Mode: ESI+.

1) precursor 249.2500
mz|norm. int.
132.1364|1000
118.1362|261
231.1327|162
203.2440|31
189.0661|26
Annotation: Unassigned. RT 25.1 min.

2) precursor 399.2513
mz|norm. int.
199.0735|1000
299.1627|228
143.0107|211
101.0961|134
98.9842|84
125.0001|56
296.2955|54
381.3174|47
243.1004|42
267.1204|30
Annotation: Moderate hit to Tri(butoxyethyl)phosphate, CCCCOCCOP(=O)(OCCOCCCC)OCCOCCCC; C18H39O7P as [M+H]+. The formula is firmer than the structure. (Organic phosphoric acids and derivatives). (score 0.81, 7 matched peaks). RT 25.2 min.

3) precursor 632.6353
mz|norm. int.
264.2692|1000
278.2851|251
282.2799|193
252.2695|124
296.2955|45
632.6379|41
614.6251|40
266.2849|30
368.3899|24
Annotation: Level 3: Cer 18:1;O2/24:0 | C42H83NO3 | [M+H-H2O]+. RT 25.2 min.

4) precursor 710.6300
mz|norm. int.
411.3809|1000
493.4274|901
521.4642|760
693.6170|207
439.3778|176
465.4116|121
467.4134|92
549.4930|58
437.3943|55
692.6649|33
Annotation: triacylglycerol; TG 40:1; C43H80O6; [M+NH4]+. Only the total of carbons and double bonds is known. RT 25.3 min.

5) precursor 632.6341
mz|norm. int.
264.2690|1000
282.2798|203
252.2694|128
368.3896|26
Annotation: Head-group and chain ions give ceramide: Cer 18:1;O2/24:0, C42H83NO3, [M+H-H2O]+. RT 25.4 min.

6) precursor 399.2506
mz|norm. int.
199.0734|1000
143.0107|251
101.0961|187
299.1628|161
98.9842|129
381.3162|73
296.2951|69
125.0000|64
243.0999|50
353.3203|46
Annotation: [M+H]+ of C18H39O7P: Tri(butoxyethyl)phosphate, CCCCOCCOP(=O)(OCCOCCCC)OCCOCCCC. Class: Organic phosphoric acids and derivatives. RT 25.4 min.
Chance of each structure for C18H39O7P [M+H]+: Tri(butoxyethyl)phosphate, CCCCOCCOP(=O)(OCCOCCCC)OCCOCCCC: 91% | something else: 9%

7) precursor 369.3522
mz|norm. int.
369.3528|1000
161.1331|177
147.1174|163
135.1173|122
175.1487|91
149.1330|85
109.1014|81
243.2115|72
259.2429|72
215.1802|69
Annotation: Ion formula C27H45+; adduct and structure open. Class: Steroids and steroid derivatives. RT 25.4 min.

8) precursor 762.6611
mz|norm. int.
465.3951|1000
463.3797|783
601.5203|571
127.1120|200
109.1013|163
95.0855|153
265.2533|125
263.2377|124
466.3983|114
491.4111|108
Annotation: triacylglycerol; TG 44:3; C47H84O6; [M+NH4]+. Sum composition; the individual chains are not resolved. RT 25.5 min.

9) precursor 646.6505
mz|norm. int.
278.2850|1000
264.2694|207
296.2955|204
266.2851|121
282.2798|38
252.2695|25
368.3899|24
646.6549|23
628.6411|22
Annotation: Ion formula C43H84NO2+; adduct and structure open. Class: Sphingolipids. RT 25.5 min.

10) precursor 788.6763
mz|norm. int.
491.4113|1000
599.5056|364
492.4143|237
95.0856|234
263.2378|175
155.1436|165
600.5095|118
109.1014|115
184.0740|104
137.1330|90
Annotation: Level 3: TG 46:4 | C49H86O6 | [M+NH4]+. RT 25.6 min.

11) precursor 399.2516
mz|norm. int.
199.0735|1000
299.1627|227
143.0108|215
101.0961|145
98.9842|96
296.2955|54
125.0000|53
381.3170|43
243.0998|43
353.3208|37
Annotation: Level 3: C18H39O7P | [M+H]+ | Tri(butoxyethyl)phosphate or isomer | CCCCOCCOP(=O)(OCCOCCCC)OCCOCCCC. Belongs to Organic phosphoric acids and derivatives. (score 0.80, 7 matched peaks). RT 25.6 min.

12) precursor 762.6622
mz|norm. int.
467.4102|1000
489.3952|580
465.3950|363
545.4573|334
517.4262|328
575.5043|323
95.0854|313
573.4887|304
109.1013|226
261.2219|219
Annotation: [M+NH4]+ of TG 44:3, C47H84O6 (rule-based lipid annotation). RT 25.7 min.

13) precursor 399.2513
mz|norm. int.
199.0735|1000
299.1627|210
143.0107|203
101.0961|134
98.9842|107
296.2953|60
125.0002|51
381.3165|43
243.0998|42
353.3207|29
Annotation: Tentative: Tri(butoxyethyl)phosphate (C18H39O7P, [M+H]+), CCCCOCCOP(=O)(OCCOCCCC)OCCOCCCC, or a close isomer. Class: Organic acids and derivatives > Organic phosphoric acids and derivatives. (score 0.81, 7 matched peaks). RT 25.8 min.

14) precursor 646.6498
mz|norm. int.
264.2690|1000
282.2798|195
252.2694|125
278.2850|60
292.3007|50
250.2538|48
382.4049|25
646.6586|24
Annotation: Level 3: Cer 18:1;O2/25:0 | C43H85NO3 | [M+H-H2O]+. RT 25.8 min.

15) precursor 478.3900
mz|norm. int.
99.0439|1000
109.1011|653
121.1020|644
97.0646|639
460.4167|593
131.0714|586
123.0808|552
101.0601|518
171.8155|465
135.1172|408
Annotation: Ion formula C29H52NO4+; adduct and structure open. RT 25.9 min.

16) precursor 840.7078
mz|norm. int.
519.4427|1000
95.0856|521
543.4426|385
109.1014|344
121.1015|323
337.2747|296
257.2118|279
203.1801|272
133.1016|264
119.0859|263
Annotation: Lipid: TG 50:6 (C53H90O6, [M+NH4]+). RT 26.1 min.

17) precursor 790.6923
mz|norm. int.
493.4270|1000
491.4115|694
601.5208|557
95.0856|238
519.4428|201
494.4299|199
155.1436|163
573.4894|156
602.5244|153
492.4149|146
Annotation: [M+NH4]+ of TG 46:3, C49H88O6 (rule-based lipid annotation). RT 26.1 min.

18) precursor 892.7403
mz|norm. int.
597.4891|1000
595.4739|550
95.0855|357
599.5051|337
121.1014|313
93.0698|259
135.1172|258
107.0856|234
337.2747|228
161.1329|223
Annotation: triacylglycerol; TG 54:8; C57H94O6; [M+NH4]+. RT 26.2 min.

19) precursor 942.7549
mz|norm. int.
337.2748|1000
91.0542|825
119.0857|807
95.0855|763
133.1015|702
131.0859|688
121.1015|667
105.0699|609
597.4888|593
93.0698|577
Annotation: Level 3: TG 58:11 | C61H96O6 | [M+NH4]+. Only the total of carbons and double bonds is known. RT 26.2 min.

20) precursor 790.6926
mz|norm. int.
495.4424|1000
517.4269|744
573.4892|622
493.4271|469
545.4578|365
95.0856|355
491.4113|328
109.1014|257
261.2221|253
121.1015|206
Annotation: triacylglycerol; TG 46:3; C49H88O6; [M+NH4]+. Only the total of carbons and double bonds is known. RT 26.3 min.

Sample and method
Acquired on: LTQ Velos ETD
Run type: pooled QC
Method: LC-MS/MS lipidomics, positive mode
Study: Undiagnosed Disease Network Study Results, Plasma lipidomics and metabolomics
Keywords: metabolomics, lipidomics, rare disease, undiagnosed diseases, plasma
Repository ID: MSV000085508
